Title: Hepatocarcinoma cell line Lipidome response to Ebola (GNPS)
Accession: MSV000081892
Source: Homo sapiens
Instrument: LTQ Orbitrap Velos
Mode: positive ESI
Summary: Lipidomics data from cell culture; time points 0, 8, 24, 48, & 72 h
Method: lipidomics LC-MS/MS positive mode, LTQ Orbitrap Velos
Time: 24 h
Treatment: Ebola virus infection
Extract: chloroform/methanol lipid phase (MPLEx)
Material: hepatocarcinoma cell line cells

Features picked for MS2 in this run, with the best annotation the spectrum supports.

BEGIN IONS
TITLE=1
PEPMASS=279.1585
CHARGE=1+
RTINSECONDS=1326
279.156 16 precursor
243.025 2
202.044 3
184.070 4
172.857 3
158.147 2
151.111 3
149.023 100 C8H5O3+
137.096 3
END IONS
C16H23O4+; most likely C16H22O4 as [M+H]+. No structure assigned. Class: Benzene and substituted derivatives. Estimated probability 0.97.
Ranked candidates for C16H22O4 [M+H]+: Dibutyl phthalate, CCCCOC(=O)c1ccccc1C(=O)OCCCC: 30%; Diisobutyl phthalate, CC(C)COC(=O)c1ccccc1C(=O)OCC(C)C: 6%; Octyl hydrogen phthalate, CCCCCCCCOC(=O)c1ccccc1C(=O)O: 5%; not listed: 59%

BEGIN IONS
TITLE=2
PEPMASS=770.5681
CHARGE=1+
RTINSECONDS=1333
630.555 41
629.551 94 C41H73O4+
395.316 7 C24H43O4+
363.291 4 C23H39O3+
342.309 18
341.306 100 C21H41O3+
332.295 9 C22H38NO+
310.311 3
271.242 8 C20H31+
267.269 6 C18H35O+
205.195 11 C15H25+
184.074 3
173.133 3
159.117 3
149.133 3
145.101 3
137.133 3
135.117 7 C10H15+
131.086 3
123.117 6 C9H15+
121.101 9 C9H13+
119.086 2
111.117 3
109.101 9 C8H13+
107.085 7 C8H11+
105.070 2
97.101 5 C7H13+
95.085 12 C7H11+
93.070 8 C7H9+
91.054 3
END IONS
Level 3: PE 38:3 | C43H80NO8P | [M+H]+.

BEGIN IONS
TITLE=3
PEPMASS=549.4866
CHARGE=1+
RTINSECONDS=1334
549.488 100 precursor
313.275 2
265.253 8 C18H33O+
247.243 4 C18H31+
239.237 11 C16H31O+
237.222 14 C16H29O+
221.226 2
219.211 9 C16H27+
211.206 9 C14H27O+
193.195 1
177.164 2
165.164 3 C12H21+
163.148 5 C12H19+
153.128 3 C10H17O+
151.148 5 C11H19+
149.133 13 C11H17+
139.112 3 C9H15O+
137.133 15 C10H17+
135.117 27 C10H15+
125.133 2 C9H17+
125.096 2
123.117 25 C9H15+
121.101 27 C9H13+
113.096 1
111.117 12 C8H15+
111.081 2 C7H11O+
109.101 40 C8H13+
107.086 8 C8H11+
99.080 2
97.101 26 C7H13+
97.065 2
96.089 1
95.085 57 C7H11+
93.070 7 C7H9+
END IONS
Composition C35H65O4+; not identified further. Class: Glycerolipids. Estimated probability 0.99.

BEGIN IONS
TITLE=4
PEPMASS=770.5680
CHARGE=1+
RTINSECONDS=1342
629.551 100 C41H73O4+
395.316 6 C24H43O4+
363.290 4 C23H39O3+
341.305 92 C21H41O3+
332.295 9 C22H38NO+
310.310 3
271.242 7 C20H31+
267.268 6 C18H35O+
205.195 10 C15H25+
173.132 2
159.117 3
149.133 3
145.101 3
137.133 3
135.117 5 C10H15+
131.085 2
123.117 6 C9H15+
121.101 8 C9H13+
119.085 2
111.117 2
109.101 8 C8H13+
107.085 5 C8H11+
105.070 2
97.101 5 C7H13+
95.085 11 C7H11+
93.070 7 C7H9+
91.054 2
END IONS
Fragments are those of a phosphatidylethanolamine. Mass fits PE 38:3, C43H80NO8P, as [M+H]+.

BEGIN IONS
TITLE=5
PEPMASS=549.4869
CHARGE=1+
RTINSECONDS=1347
549.488 100 precursor
367.283 1
313.274 31 C19H37O3+
311.259 2 C19H35O3+
257.249 1
239.237 14 C16H31O+
237.222 12 C16H29O+
221.226 3 C16H29+
219.211 20 C16H27+
177.164 2 C13H21+
165.164 1
163.148 4 C12H19+
153.128 1
151.148 4 C11H19+
149.133 10 C11H17+
141.127 1
139.149 1
139.112 3 C9H15O+
137.133 12 C10H17+
135.117 27 C10H15+
127.112 1
125.133 3 C9H17+
125.096 3 C8H13O+
123.117 17 C9H15+
121.101 31 C9H13+
115.112 1
111.117 7 C8H15+
111.080 10 C7H11O+
109.101 22 C8H13+
107.086 6 C8H11+
99.080 1 C6H11O+
97.101 18 C7H13+
97.065 2 C6H9O+
95.085 34 C7H11+
93.070 6 C7H9+
91.054 1
END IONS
Composition C35H65O4+; not identified further. Class: Glycerolipids. Estimated probability 0.99.

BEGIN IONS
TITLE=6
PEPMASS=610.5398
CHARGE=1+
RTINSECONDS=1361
575.503 63 C37H67O4+ loss of H2O + NH3
537.886 7
534.797 6
534.381 8
514.093 6
450.988 8
377.056 6
339.289 85 C21H39O3+
337.274 86 C21H37O3+
313.274 100 C19H37O3+
311.289 11
311.259 51 C19H35O3+
310.975 8
307.973 7
283.264 60 C18H35O2+
263.235 11
262.253 7 C18H32N+
237.222 8 C16H29O+
180.003 6
145.904 7
124.847 6
121.101 15 C9H13+
111.006 6
109.101 15 C8H13+
107.983 7
97.962 7
97.101 8 C7H13+
95.085 16 C7H11+
END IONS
Lipid: DG 34:2 (C37H68O5, [M+NH4]+).

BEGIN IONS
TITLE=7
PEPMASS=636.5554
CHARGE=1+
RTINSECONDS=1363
627.054 7
601.517 35 C39H69O4+ loss of H2O + NH3
598.242 7
510.999 6
472.208 6
371.163 6
365.302 11
339.289 100 C21H39O3+
337.274 75 C21H37O3+
311.257 10
278.142 7
274.752 8
165.882 6
159.978 7
121.101 10 C9H13+
109.973 8
109.102 9 C8H13+
END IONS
Fragments are those of a diacylglycerol. Mass fits DG 18:1_18:2, C39H70O5, as [M+NH4]+.

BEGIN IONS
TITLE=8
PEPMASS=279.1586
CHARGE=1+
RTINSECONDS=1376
279.157 14 precursor
276.147 3
256.174 3
213.962 3
171.825 3
155.922 3
151.112 2
149.023 100 C8H5O3+
137.097 4 C9H13O+
111.920 3
END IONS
C16H23O4+; most likely C16H22O4 as [M+H]+. No structure assigned. Class: Benzene and substituted derivatives. Estimated probability 0.97.
Ranked candidates for C16H22O4 [M+H]+: Dibutyl phthalate, CCCCOC(=O)c1ccccc1C(=O)OCCCC: 30%; Diisobutyl phthalate, CC(C)COC(=O)c1ccccc1C(=O)OCC(C)C: 6%; Octyl hydrogen phthalate, CCCCCCCCOC(=O)c1ccccc1C(=O)O: 5%; not listed: 59%

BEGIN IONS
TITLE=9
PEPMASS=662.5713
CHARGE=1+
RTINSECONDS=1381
627.533 18 C41H71O4+ loss of H2O + NH3
565.475 5
542.269 6
454.837 5
391.320 18 C25H43O3+
365.305 8 C23H41O3+
363.289 53 C23H39O3+
344.342 5
339.289 100 C21H39O3+
311.259 31 C19H35O3+
307.802 5
289.254 12
274.750 5
271.246 10
265.254 8 C18H33O+
193.948 6
191.180 8 C14H23+
177.164 9 C13H21+
173.133 7 C13H17+
141.126 6
135.117 13 C10H15+
123.118 7
121.101 13 C9H13+
119.085 8 C9H11+
109.101 14 C8H13+
107.085 10 C8H11+
97.101 12 C7H13+
95.085 20 C7H11+
93.021 4
END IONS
diacylglycerol; DG 38:4; C41H72O5; [M+NH4]+.

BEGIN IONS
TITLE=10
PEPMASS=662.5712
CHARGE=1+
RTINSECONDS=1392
627.535 9 C41H71O4+ loss of H2O + NH3
512.408 5
406.360 5
394.438 5
391.323 8
389.306 24 C25H41O3+
380.217 5
363.291 15 C23H39O3+
352.842 5
339.289 100 C21H39O3+
315.269 10 C22H35O+
313.274 48 C19H37O3+
312.952 4
311.258 9 C19H35O3+
289.252 9 C20H33O+
271.244 10
265.253 6 C18H33O+
264.269 6 C18H34N+
219.207 5
217.190 4
147.009 4
135.117 8 C10H15+
133.101 7 C10H13+
123.117 8 C9H15+
121.890 5
121.101 17 C9H13+
119.086 6 C9H11+
107.086 6 C8H11+
95.085 16 C7H11+
93.070 6 C7H9+
91.958 4
END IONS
DG 38:4, C41H72O5, [M+NH4]+; diacylglycerol by its class-specific fragments.

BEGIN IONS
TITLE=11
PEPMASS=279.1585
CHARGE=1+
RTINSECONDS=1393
279.156 17
165.089 2
149.023 100 C8H5O3+
145.012 2
139.111 3
134.845 2
129.122 2
95.085 3
END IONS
C16H23O4+; most likely C16H22O4 as [M+H]+. No structure assigned. Class: Benzene and substituted derivatives. Estimated probability 0.96.
Ranked candidates for C16H22O4 [M+H]+: Dibutyl phthalate, CCCCOC(=O)c1ccccc1C(=O)OCCCC: 30%; Diisobutyl phthalate, CC(C)COC(=O)c1ccccc1C(=O)OCC(C)C: 8%; Octyl hydrogen phthalate, CCCCCCCCOC(=O)c1ccccc1C(=O)O: 6%; not listed: 56%

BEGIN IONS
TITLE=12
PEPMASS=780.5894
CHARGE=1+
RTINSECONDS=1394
494.362 2
420.324 43 C22H47NO4P+
361.274 100 C23H37O3+
340.358 3
322.347 26 C22H44N+
269.226 8 C20H29+
203.180 19 C15H23+
197.118 2
189.164 3
187.148 2
185.132 4
175.148 4 C13H19+
171.117 5 C13H15+
161.132 5 C12H17+
159.117 3
157.101 6 C12H13+
149.133 2
147.117 5 C11H15+
145.101 5 C11H13+
143.086 2
135.117 5 C10H15+
133.101 11 C10H13+
131.086 8 C10H11+
129.070 2
129.055 12 C6H9O3+
123.080 2
121.101 9 C9H13+
119.086 14 C9H11+
117.070 6 C9H9+
109.101 5 C8H13+
107.085 7 C8H11+
97.065 3
95.085 9 C7H11+
93.070 8 C7H9+
91.054 10 C7H7+
END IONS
Composition C45H83NO7P+; not identified further. Estimated probability 1.00.

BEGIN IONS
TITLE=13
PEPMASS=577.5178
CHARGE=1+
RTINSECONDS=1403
577.519 100 precursor
313.275 1
266.256 2
265.253 20 C18H33O+
247.242 9 C18H31+
240.240 1
239.237 14 C16H31O+
221.227 2 C16H29+
205.195 1
191.180 1
179.180 1
177.164 2 C13H21+
165.164 4 C12H21+
163.148 3 C12H19+
153.128 1
151.148 5 C11H19+
149.133 8 C11H17+
139.112 1
137.133 7 C10H17+
135.117 15 C10H15+
125.133 2 C9H17+
123.117 15 C9H15+
121.101 12 C9H13+
113.096 1
111.117 9 C8H15+
111.080 1
110.105 1
109.101 29 C8H13+
107.086 4 C8H11+
99.080 1
97.101 18 C7H13+
97.065 1
96.089 1
95.085 40 C7H11+
93.070 4 C7H9+
END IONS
Composition C37H69O4+; not identified further. Class: Glycerolipids. Estimated probability 1.00.

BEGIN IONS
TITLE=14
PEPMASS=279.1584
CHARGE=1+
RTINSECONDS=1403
279.157 11 precursor
208.083 2
184.068 3
149.023 100 C8H5O3+
145.112 3
137.096 5 C9H13O+
131.887 2
94.921 2
90.995 2
END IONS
C16H23O4+; most likely C16H22O4 as [M+H]+. No structure assigned. Class: Benzene and substituted derivatives. Estimated probability 0.97.
Ranked candidates for C16H22O4 [M+H]+: Dibutyl phthalate, CCCCOC(=O)c1ccccc1C(=O)OCCCC: 30%; Diisobutyl phthalate, CC(C)COC(=O)c1ccccc1C(=O)OCC(C)C: 7%; Octyl hydrogen phthalate, CCCCCCCCOC(=O)c1ccccc1C(=O)O: 5%; not listed: 58%

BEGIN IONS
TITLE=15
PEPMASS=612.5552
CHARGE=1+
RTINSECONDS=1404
577.519 46 C37H69O4+ loss of H2O + NH3
394.658 3
339.289 100 C21H39O3+
313.274 100 C19H37O3+
298.219 3
273.291 3
272.208 3
265.252 8 C18H33O+
264.268 4
257.248 9 C16H33O2+
239.236 7
227.997 3
178.793 3
173.937 3
135.117 5 C10H15+
131.875 3
122.957 3
115.889 3
109.101 7 C8H13+
97.101 3
95.085 12 C7H11+
END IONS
Lipid: DG 16:0_18:1 (C37H70O5, [M+NH4]+).

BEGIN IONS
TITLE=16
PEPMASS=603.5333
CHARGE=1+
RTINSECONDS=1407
603.535 100 precursor
529.501 2
339.289 3 C21H39O3+
266.256 3
265.253 42 C18H33O+
247.242 20 C18H31+
205.195 2
191.180 3 C14H23+
179.179 2
177.164 4 C13H21+
167.144 2
165.164 8 C12H21+
163.148 10 C12H19+
153.128 4 C10H17O+
151.148 8 C11H19+
149.133 23 C11H17+
139.112 5 C9H15O+
137.133 8 C10H17+
136.120 1
135.117 43 C10H15+
127.112 2
125.133 3 C9H17+
125.096 3 C8H13O+
123.117 17 C9H15+
121.101 40 C9H13+
113.096 3 C7H13O+
111.117 16 C8H15+
111.080 4 C7H11O+
109.101 42 C8H13+
107.086 13 C8H11+
99.080 3 C6H11O+
97.101 35 C7H13+
97.065 3 C6H9O+
95.085 63 C7H11+
93.070 12 C7H9+
91.054 1
END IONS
Composition C39H71O4+; not identified further. Estimated probability 1.00.

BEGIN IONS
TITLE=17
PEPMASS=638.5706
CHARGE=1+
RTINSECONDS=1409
603.534 18 C39H71O4+ loss of H2O + NH3
490.799 3
474.135 4
370.950 3
339.289 100 C21H39O3+
321.288 4
265.252 6 C18H33O+
135.117 4 C10H15+
121.102 5 C9H13+
109.075 3
95.085 4
END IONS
Level 3: DG 18:1_18:1 | C39H72O5 | [M+NH4]+.

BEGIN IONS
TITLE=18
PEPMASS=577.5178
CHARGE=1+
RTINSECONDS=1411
577.519 100 precursor
313.274 2 C19H37O3+
265.252 15 C18H33O+
247.242 8 C18H31+
239.237 10 C16H31O+
237.222 2 C16H29O+
221.226 2 C16H29+
219.211 1
205.195 1
191.179 1
179.180 1
177.163 1
165.164 4 C12H21+
163.148 3 C12H19+
153.128 2 C10H17O+
151.148 5 C11H19+
149.133 7 C11H17+
139.112 3 C9H15O+
137.132 6 C10H17+
135.117 16 C10H15+
125.132 2 C9H17+
125.096 1
123.117 12 C9H15+
121.101 14 C9H13+
113.096 1
111.117 7 C8H15+
111.080 2 C7H11O+
109.101 25 C8H13+
107.085 4 C8H11+
99.080 1
97.101 16 C7H13+
97.064 1
95.085 34 C7H11+
93.070 4 C7H9+
END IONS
Composition C37H69O4+; not identified further. Estimated probability 1.00.
